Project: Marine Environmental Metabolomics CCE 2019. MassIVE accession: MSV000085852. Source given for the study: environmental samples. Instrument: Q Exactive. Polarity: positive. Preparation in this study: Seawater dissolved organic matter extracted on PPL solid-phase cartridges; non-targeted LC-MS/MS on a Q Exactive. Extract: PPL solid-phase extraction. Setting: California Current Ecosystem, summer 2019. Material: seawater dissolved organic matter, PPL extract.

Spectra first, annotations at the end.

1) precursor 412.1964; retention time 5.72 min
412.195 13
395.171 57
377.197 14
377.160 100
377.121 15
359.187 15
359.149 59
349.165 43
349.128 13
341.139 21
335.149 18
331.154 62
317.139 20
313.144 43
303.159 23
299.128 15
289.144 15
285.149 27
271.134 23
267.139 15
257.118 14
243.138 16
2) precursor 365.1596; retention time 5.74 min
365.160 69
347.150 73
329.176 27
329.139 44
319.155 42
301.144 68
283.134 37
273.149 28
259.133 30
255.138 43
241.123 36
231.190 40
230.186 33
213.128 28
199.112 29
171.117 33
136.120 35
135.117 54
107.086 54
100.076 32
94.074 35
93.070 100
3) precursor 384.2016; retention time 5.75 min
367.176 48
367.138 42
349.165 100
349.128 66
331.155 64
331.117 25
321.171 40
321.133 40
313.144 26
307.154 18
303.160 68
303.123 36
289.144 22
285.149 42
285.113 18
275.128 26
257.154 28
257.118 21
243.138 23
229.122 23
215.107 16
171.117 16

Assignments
1 (412.1964): C20H30NO8+; most likely C20H26O8 as [M+NH4]+. No structure assigned.
Annotated peaks: 243.138: C16H19O2+ | 267.139: C18H19O2+ | 271.134: C17H19O3+ | 285.149: C18H21O3+ | 289.144: C17H21O4+ | 299.128: C18H19O4+ | 303.159: C18H23O4+ | 313.144: C19H21O4+ (loss of CH9NO4) | 317.139: C18H21O5+ (loss of C2H9NO3) | 331.154: C19H23O5+ (loss of CH7NO3) | 335.149: C18H23O6+ (loss of C2H7NO2) | 341.139: C20H21O5+ (loss of H9NO3) | 349.165: C19H25O6+ (loss of CH5NO2) | 359.149: C20H23O6+ (loss of 2 H2O + NH3) | 377.160: C20H25O7+ (loss of H2O + NH3) | 395.171: C20H27O8+ (loss of NH3) | 412.195: precursor
2 (365.1596): C19H25O7+; most likely C19H24O7 as [M+H]+. No structure assigned.
Annotated peaks: 93.070: C7H9+ | 107.086: C8H11+ | 135.117: C10H15+ | 171.117: C13H15+ | 199.112: C14H15O+ | 213.128: C15H17O+ | 241.123: C16H17O2+ | 255.138: C17H19O2+ | 273.149: C17H21O3+ (loss of C2H4O4) | 283.134: C18H19O3+ (loss of CH6O4) | 301.144: C18H21O4+ (loss of CH2O2 + H2O) | 319.155: C18H23O5+ (loss of CH2O2) | 329.139: C19H21O5+ (loss of 2 H2O) | 347.150: C19H23O6+ (loss of H2O) | 365.160: precursor
3 (384.2016): C19H30NO7+; most likely C19H26O7 as [M+NH4]+. No structure assigned.
Annotated peaks: 171.117: C13H15+ | 243.138: C16H19O2+ | 257.118: C16H17O3+ | 257.154: C17H21O2+ | 275.128: C16H19O4+ | 285.113: C17H17O4+ (loss of C2H13NO3) | 285.149: C18H21O3+ (loss of CH9NO4) | 289.144: C17H21O4+ (loss of C2H9NO3) | 303.123: C17H19O5+ (loss of C2H11NO2) | 303.160: C18H23O4+ (loss of CH7NO3) | 307.154: C17H23O5+ (loss of C2H7NO2) | 313.144: C19H21O4+ (loss of H9NO3) | 321.171: C18H25O5+ (loss of CH5NO2) | 331.155: C19H23O5+ (loss of 2 H2O + NH3) | 349.165: C19H25O6+ (loss of H2O + NH3) | 367.176: C19H27O7+ (loss of NH3)
